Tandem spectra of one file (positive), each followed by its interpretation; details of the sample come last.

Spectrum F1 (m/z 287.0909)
69.070 (36) = C5H9+
74.061 (35)
107.049 (48) = C7H7O+
119.049 (62) = C8H7O+
135.023 (39)
147.044 (581) = C9H7O2+
167.034 (727) = C8H7O4+
175.148 (48)
216.153 (45)
287.091 (999) = precursor
Result: Ion formula C16H15O5+; adduct and structure open. It comes off at 5.0 min.

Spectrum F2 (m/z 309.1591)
83.086 (96) = C6H11+
107.049 (106) = C7H7O+
126.092 (159) = C7H12NO+
144.081 (999) = C10H10N+
145.084 (77)
161.108 (83) = C10H13N2+
166.086 (46) = C9H12NO2+
183.121 (28)
195.101 (37)
291.170 (46)
Result: Tentative composition C19H21N2O2+. It comes off at 4.2 min.

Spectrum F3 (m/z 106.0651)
79.054 (423) = C6H7+ (HCN lost)
91.054 (75)
98.872 (67)
106.065 (999) = precursor
Result: Ion formula C7H8N+; adduct and structure open. It comes off at 2.4 min.

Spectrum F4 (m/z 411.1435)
107.049 (999) = C7H7O+
141.055 (128) = C7H9O3+
153.055 (134) = C8H9O3+
179.035 (95) = C9H7O4+
181.050 (131) = C9H9O4+
193.049 (289) = C10H9O4+
259.097 (82) = C15H15O4+
271.096 (40)
287.091 (271) = C16H15O5+
299.091 (197) = C17H15O5+
Result: Ion C23H23O7+, likely [M+H]+ of C23H22O7; structure open. It comes off at 5.0 min.

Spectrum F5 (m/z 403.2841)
95.086 (134) = C7H11+
121.102 (203) = C9H13+
133.101 (277) = C10H13+
159.117 (214) = C12H15+
171.117 (201)
345.243 (288)
349.254 (369) = C25H33O+ (3 H2O lost)
367.265 (777) = C25H35O2+ (2 H2O lost)
385.275 (999) = C25H37O3+ (H2O lost)
403.285 (796) = precursor
Result: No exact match. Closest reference: Carda-5,20(22)-dienolide, 3,14-dihydroxy-, (3beta,9xi)-, CC12CCC(O)CC1=CCC1C2CCC2(C)C(C3=CC(=O)OC3)CCC12O ([M+H]+ 373.2373), shifted by +30.0470 (+C2H6). (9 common, 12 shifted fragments) Formula C25H38O4, [M+H]+. The formula is firmer than the structure. It comes off at 4.6 min.

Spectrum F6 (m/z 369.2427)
145.102 (113) = C11H13+
157.101 (278) = C12H13+
159.117 (129) = C12H15+
183.117 (102) = C14H15+
195.117 (101) = C15H15+
197.132 (92) = C15H17+
243.138 (111) = C16H19O2+
333.221 (133) = C24H29O+ (2 H2O lost)
351.232 (624) = C24H31O2+ (H2O lost)
369.243 (999) = precursor
Result: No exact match. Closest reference: Cygnocholic acid, CC(CCC(=O)O)C1CC(O)C2C3C(O)CC4CC(O)CCC4(C)C3CCC12C ([M+H-2H2O]+ 373.2737), shifted by -4.0313 (-H4). 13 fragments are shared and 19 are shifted. That gives C24H33O3+. The formula is firmer than the structure. It comes off at 4.4 min.

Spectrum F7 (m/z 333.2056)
95.086 (108)
105.070 (107) = C8H9+
145.101 (115) = C11H13+
159.117 (129) = C12H15+
251.180 (245) = C19H23+ (CH6O4 lost)
269.190 (356) = C19H25O+ (CH2O2 + H2O lost)
287.201 (334) = C19H27O2+ (CH2O2 lost)
297.185 (197) = C20H25O2+ (2 H2O lost)
315.195 (752) = C20H27O3+ (H2O lost)
333.206 (999) = precursor
Result: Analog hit: 14-Hydroxy-Parthenolide | C=C1C(=O)OC2C1CCC(CO)=CCCC1(C)OC21 | [M+H]+ | delta +68.0626 | +C5H8. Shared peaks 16, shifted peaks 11. That gives C20H28O4 ([M+H]+). Treat the relationship as a lead only. It comes off at 3.9 min.

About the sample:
Sample origin: Rattus norvegicus
Mass spectrometer: Q Exactive
Preparation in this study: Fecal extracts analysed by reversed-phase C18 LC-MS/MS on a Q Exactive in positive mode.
Treatment: prebiotic diet
Setting: normal light-dark cycle
Material: feces
Title: ONR Primary - Rat - fecal
